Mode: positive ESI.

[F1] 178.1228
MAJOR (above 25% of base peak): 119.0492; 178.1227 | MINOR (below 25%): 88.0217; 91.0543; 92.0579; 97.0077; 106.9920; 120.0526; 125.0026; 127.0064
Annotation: The ion is C11H16NO+. RT 2.3 min.

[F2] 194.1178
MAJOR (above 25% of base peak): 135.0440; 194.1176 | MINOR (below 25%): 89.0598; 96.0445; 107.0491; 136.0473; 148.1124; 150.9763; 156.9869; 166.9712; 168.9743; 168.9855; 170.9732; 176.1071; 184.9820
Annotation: The ion is C11H16NO2+. RT 2.1 min.

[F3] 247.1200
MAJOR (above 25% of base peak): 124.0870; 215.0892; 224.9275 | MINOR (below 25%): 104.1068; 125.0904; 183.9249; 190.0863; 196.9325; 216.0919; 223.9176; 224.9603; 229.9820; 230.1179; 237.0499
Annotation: Not annotated. RT 2.1 min.

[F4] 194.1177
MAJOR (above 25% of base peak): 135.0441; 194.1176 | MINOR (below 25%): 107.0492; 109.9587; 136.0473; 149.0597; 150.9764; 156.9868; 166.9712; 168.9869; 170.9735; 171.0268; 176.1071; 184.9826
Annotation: The ion is C11H16NO2+. RT 2.2 min.

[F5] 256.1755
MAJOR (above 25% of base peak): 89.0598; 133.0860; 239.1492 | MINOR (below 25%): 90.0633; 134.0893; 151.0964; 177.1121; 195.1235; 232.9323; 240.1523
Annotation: Best structure, with high confidence: pentaethylene glycol, OCCOCCOCCOCCOCCO (C10H22O6, [M+NH4]+). Likely class: Organooxygen compounds. RT 2.4 min.
Ranked candidates for C10H22O6 [M+NH4]+: 0.91 pentaethylene glycol, OCCOCCOCCOCCOCCO; 0.09 something else

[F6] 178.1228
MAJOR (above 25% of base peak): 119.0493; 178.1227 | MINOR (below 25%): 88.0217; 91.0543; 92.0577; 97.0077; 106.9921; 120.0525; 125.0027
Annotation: The ion is C11H16NO+. RT 2.4 min.

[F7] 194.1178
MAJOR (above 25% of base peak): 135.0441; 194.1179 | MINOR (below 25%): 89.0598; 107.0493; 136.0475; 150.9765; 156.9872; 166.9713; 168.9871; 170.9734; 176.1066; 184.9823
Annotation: The ion is C11H16NO2+. RT 2.3 min.

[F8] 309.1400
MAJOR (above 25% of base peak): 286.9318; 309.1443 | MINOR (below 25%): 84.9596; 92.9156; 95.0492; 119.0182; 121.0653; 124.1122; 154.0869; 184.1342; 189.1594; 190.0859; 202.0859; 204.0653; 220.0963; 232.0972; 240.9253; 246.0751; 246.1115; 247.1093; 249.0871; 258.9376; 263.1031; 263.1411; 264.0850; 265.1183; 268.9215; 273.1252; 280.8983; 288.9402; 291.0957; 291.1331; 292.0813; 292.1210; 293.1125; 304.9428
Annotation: No confident match or formula. RT 2.1 min.

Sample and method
Source given for the study: environmental samples
Instrument: Q Exactive
Preparation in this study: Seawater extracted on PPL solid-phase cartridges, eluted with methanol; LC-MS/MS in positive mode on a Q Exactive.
Method: positive mode
Extract: PPL solid-phase extraction
Material: seawater dissolved organic matter
Title: Marine DOM Hawaii K-Bay Survey
Repository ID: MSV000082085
